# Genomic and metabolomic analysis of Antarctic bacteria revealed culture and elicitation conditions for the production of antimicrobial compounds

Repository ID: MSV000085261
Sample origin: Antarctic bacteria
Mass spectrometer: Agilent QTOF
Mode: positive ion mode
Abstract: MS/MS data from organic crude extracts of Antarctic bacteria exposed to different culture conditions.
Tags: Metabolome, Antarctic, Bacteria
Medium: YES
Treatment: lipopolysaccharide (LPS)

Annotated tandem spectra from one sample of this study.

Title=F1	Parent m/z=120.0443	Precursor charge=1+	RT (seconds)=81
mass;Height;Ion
51.024;100;C4H3+ (C3H3NO lost)
50.016;50;
63.025;47;
61.008;37;
65.027;28;
65.040;28;
75.024;13;
64.029;10;
76.018;5;
Call: Ion C7H6NO+, likely [M+H]+ of C7H5NO; structure open. (p = 0.94).
Candidates for C7H5NO [M+H]+, with the chance of each: 24% Anthranil, c1ccc2nocc2c1; 12% Phenyl isocyanate, O=C=Nc1ccccc1; 8% Benzisoxazole, c1ccc2oncc2c1; 3% 7-azabicyclo[4.2.0]octa-1,3,5-trien-8-one, O=C1Nc2ccccc21; 53% something else

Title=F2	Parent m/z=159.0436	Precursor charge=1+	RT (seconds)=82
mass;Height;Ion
51.024;100;C4H3+ (C6H4O2 lost)
77.041;41;
63.024;27;C5H3+ (C5H4O2 lost)
50.017;21;
89.039;16;C7H5+ (C3H2O2 lost)
52.030;13;
102.048;13;
74.016;9;
75.022;8;
65.038;7;
53.031;7;
62.017;6;
64.029;5;
53.941;4;
61.009;2;
Call: The ion is C10H7O2+. (p = 1.00).
Candidates for C10H6O2 [M+H]+, with the chance of each: 6% 4-oxo-4-phenylbut-2-ynal, O=CC#CC(=O)c1ccccc1; 4% 1,4-Naphthoquinone, O=C1C=CC(=O)c2ccccc21; 90% something else

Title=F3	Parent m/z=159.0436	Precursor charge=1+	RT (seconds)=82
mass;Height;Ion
51.023;100;C4H3+ (C6H4O2 lost)
77.038;25;C6H5+ (C4H2O2 lost)
50.016;21;
62.016;7;
52.025;6;
75.016;5;
54.035;4;
78.031;4;
74.015;4;
65.039;3;
103.052;3;
63.021;3;
Call: The ion is C10H7O2+. (p = 1.00)

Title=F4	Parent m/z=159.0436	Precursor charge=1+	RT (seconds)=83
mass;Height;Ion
51.022;100;C4H3+ (C6H4O2 lost)
77.038;32;C6H5+ (C4H2O2 lost)
50.014;17;
63.024;12;C5H3+ (C5H4O2 lost)
89.038;8;C7H5+ (C3H2O2 lost)
52.027;4;
76.028;4;
75.019;3;
55.019;3;
74.012;3;
Call: The ion is C10H7O2+. (p = 1.00)

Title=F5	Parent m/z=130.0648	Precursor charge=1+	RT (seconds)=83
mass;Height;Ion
51.022;100;C4H3+ (C5H5N lost)
50.015;39;
77.036;10;
74.013;8;
52.026;7;
62.015;6;
52.017;6;
63.021;6;
92.041;5;
75.022;5;
61.007;5;
Call: Quinoline, C9H7N, [M+H]+, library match (level 2). SMILES c1ccc2ncccc2c1

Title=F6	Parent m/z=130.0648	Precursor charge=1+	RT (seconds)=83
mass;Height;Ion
51.023;100;C4H3+ (C5H5N lost)
50.015;59;
74.014;22;
52.028;15;
77.037;15;C6H5+ phenyl
62.011;9;
65.038;4;
75.009;3;
86.014;2;
Call: [M+H]+ of Quinoline (C9H7N); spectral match. c1ccc2ncccc2c1 No standard was run, so an isomer is possible.

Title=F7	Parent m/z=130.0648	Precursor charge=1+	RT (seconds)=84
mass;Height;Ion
51.022;100;C4H3+ (C5H5N lost)
50.015;40;
74.013;19;
63.022;16;C5H3+ (C4H5N lost)
62.013;6;
75.020;5;
61.005;3;
50.934;3;
Call: Level 2: Quinoline | C9H7N | [M+H]+ | c1ccc2ncccc2c1 Regioisomers cannot be ruled out by MS2. Compound class: Organoheterocyclic compounds > Quinolines and derivatives.

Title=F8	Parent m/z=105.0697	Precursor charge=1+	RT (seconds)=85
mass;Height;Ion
50.014;100;
51.023;71;C4H3+ (C4H6 lost)
52.027;15;
61.007;14;
74.014;10;
63.025;6;
75.015;4;
Call: The ion is C8H9+. (p = 1.00)

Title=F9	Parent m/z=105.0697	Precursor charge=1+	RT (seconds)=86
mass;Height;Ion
50.015;100;
51.023;49;C4H3+ (C4H6 lost)
63.022;12;C5H3+ (C3H6 lost)
62.016;11;
74.013;8;
Call: The ion is C8H9+. (p = 1.00)

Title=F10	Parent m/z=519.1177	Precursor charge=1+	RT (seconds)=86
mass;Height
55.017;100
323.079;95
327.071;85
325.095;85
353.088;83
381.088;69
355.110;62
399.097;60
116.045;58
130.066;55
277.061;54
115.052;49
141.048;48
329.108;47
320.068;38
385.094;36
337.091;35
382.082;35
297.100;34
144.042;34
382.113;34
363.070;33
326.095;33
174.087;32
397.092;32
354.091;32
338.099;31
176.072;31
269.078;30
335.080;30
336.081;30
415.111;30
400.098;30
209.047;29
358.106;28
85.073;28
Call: Not annotated.

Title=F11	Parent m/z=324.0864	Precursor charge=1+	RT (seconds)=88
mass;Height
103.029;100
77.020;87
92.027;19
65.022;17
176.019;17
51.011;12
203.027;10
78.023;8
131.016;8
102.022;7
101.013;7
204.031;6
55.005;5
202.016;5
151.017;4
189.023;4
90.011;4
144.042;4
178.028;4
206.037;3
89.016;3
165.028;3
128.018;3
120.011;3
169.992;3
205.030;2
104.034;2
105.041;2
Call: Not annotated.

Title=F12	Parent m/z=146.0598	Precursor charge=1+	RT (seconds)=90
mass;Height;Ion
51.022;100;C4H3+ (C5H5NO lost)
50.015;63;
65.037;15;
89.038;15;C7H5+ (C2H3NO lost)
63.023;14;C5H3+ (C4H5NO lost)
52.025;11;
64.030;7;
53.000;7;
62.017;6;
101.035;5;
75.015;3;
Call: The ion is C9H8NO+. (p = 0.98)

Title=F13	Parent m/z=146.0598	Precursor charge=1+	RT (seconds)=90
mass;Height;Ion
51.023;100;C4H3+ (C5H5NO lost)
50.014;29;
52.025;16;
63.023;12;C5H3+ (C4H5NO lost)
65.039;9;C5H5+ (C4H3NO lost)
62.013;7;
53.022;5;
89.038;3;
90.041;3;
74.015;3;
Call: The ion is C9H8NO+. (p = 1.00)

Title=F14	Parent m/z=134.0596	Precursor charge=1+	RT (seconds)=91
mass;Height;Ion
51.022;100;C4H3+ (C4H5NO lost)
63.023;33;C5H3+ (C3H5NO lost)
50.016;22;
52.017;8;C3H2N+ (C5H6O lost)
65.025;8;
74.012;7;
64.023;6;
91.040;5;
75.024;5;
Call: The ion is C8H8NO+. (p = 1.00)

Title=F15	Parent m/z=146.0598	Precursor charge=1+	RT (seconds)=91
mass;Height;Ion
51.022;100;C4H3+ (C5H5NO lost)
50.015;57;
52.028;19;
75.021;19;
62.013;17;
73.006;12;
89.039;9;C7H5+ (C2H3NO lost)
64.018;8;C4H2N+ (C5H6O lost)
74.011;6;
77.016;5;
63.021;2;
Call: The ion is C9H8NO+. (p = 1.00)

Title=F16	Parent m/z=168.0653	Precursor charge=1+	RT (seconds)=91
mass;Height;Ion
56.013;100;C2H2NO+ (C6H8O2 lost)
55.054;80;C4H7+ (C4H3NO3 lost)
55.019;66;C3H3O+ (C5H7NO2 lost)
63.023;58;C5H3+ (C3H7NO3 lost)
67.017;52;C4H3O+ (C4H7NO2 lost)
53.037;34;C4H5+ (C4H5NO3 lost)
51.021;24;
53.001;21;C3HO+ (C5H9NO2 lost)
67.054;20;C5H7+ (C3H3NO3 lost)
113.038;17;
73.038;17;
65.036;15;
91.050;14;
68.049;14;C4H6N+ (C4H4O3 lost)
115.055;14;
89.035;12;
54.037;12;
71.012;11;C3H3O2+ (C5H7NO lost)
72.041;10;
56.050;7;C3H6N+ (C5H4O3 lost)
89.088;7;
98.014;4;
Call: Ion C8H10NO3+, likely [M+H]+ of C8H9NO3; structure open. (p = 0.97)

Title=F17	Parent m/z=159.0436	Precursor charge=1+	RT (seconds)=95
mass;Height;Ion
51.024;100;C4H3+ (C6H4O2 lost)
50.016;29;
77.040;13;C6H5+ (C4H2O2 lost)
52.024;6;
75.023;5;
63.025;5;
89.039;5;C7H5+ (C3H2O2 lost)
78.042;4;
80.050;2;
91.055;2;
Call: The ion is C10H7O2+. (p = 1.00)

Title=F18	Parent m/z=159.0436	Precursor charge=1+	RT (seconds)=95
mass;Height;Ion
51.024;100;C4H3+ (C6H4O2 lost)
50.016;16;
74.016;10;
77.039;10;C6H5+ (C4H2O2 lost)
75.026;8;
52.029;4;
102.043;4;
55.019;4;
65.040;3;
87.027;2;
76.032;2;
Call: The ion is C10H7O2+. (p = 1.00)
